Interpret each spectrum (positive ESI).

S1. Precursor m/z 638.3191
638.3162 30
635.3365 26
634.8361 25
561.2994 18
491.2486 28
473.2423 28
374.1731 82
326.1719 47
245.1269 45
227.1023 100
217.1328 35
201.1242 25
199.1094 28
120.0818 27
Ion C33H44N5O8+, likely [M+H]+ of C33H43N5O8; structure open. Eluted at 4.0 min.
Peak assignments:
  638.3162 C33H44N5O8+ (precursor)
  491.2486 C24H35N4O7+
  374.1731 C19H24N3O5+
  326.1719 C15H24N3O5+
  227.1023 C10H15N2O4+
  201.1242 C9H17N2O3+
  199.1094 C9H15N2O3+
  120.0818 C8H10N+
Chance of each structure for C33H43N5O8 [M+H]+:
  CC(C)C(NC(=O)C(CCC(=O)O)NC(=O)C1CCCN1C(=O)C(N)Cc1ccccc1)C(=O)NC(Cc1ccccc1)C(=O)O (in silico): 22%
  not listed: 78%

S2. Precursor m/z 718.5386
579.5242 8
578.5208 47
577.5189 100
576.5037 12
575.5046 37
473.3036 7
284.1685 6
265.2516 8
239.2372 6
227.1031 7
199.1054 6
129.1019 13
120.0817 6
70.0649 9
phosphatidylethanolamine; PE 34:1; C39H76NO8P; [M+H]+. Only the total of carbons and double bonds is known. Eluted at 4.6 min.
Peak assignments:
  577.5189 C37H69O4+
  575.5046 C37H67O4+
  473.3036 C25H46O6P+
  265.2516 C18H33O+
  239.2372 C16H31O+
  120.0817 C8H10N+
  70.0649 C4H8N+

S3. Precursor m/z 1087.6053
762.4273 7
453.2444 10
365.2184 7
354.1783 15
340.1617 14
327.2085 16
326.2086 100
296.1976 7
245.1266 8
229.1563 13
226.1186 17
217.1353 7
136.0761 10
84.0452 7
No annotation. Eluted at 4.7 min.

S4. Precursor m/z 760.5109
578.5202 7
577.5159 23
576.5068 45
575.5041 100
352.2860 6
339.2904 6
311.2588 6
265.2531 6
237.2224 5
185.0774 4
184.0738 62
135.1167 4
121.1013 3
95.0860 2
Fragments are those of a phosphatidylserine. Mass fits PS 34:2, C40H74NO10P, as [M+H]+. Eluted at 4.9 min.
Peak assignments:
  575.5041 C37H67O4+
  352.2860 C21H38NO3+
  339.2904 C21H39O3+
  311.2588 C19H35O3+
  265.2531 C18H33O+
  237.2224 C16H29O+
  135.1167 C10H15+

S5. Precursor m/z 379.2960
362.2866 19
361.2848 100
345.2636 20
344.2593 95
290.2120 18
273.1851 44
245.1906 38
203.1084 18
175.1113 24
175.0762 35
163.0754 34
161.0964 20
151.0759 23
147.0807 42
Ion C22H39N2O3+, likely [M+H]+ of C22H38N2O3; structure open. Eluted at 5.0 min.
Peak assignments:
  361.2848 C22H37N2O2+ (H2O lost)
  344.2593 C22H34NO2+ (H2O + NH3 lost)
  290.2120 C18H28NO2+ (C4H11NO lost)
  245.1906 C17H25O+
  203.1084 C13H15O2+
  175.1113 C12H15O+
  175.0762 C11H11O2+
  163.0754 C10H11O2+
  161.0964 C11H13O+
  151.0759 C9H11O2+
  147.0807 C10H11O+

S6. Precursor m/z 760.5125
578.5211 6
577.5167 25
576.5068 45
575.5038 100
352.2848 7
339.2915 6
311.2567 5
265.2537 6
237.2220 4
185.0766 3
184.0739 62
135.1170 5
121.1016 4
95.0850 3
phosphatidylserine; PS 34:2; C40H74NO10P; [M+H]+. Eluted at 5.0 min.
Peak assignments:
  577.5167 C37H69O4+
  575.5038 C37H67O4+
  352.2848 C21H38NO3+
  339.2915 C21H39O3+
  265.2537 C18H33O+
  237.2220 C16H29O+
  135.1170 C10H15+

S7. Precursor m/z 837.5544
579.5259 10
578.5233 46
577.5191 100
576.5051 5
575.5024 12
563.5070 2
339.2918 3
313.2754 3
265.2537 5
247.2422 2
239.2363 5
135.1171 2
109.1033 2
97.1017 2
Ion C43H82O13P+, likely [M+H]+ of C43H81O13P; structure open. Class: Glycerophospholipids. Eluted at 5.1 min.
Peak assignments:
  577.5191 C37H69O4+
  575.5024 C37H67O4+
  265.2537 C18H33O+
  239.2363 C16H31O+

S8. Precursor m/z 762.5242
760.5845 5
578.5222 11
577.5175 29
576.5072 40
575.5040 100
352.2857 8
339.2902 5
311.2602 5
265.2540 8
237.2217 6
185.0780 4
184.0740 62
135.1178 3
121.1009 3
Ion C40H77NO10P+, likely [M+H]+ of C40H76NO10P; structure open. Class: Glycerophospholipids. Eluted at 5.2 min.
Peak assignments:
  577.5175 C37H69O4+
  575.5040 C37H67O4+
  352.2857 C21H38NO3+
  339.2902 C21H39O3+
  311.2602 C19H35O3+
  265.2540 C18H33O+
  237.2217 C16H29O+
  184.0740 C5H15NO4P+

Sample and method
Source given for the study: food metagenome
Mass spectrometer: maXis
Preparation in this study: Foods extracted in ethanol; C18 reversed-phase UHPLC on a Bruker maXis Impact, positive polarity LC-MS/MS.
Extract: ethanol
Method: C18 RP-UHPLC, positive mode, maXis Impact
Dose: 10x dilution
Material: food
Project: FOOD Project - Plate 1
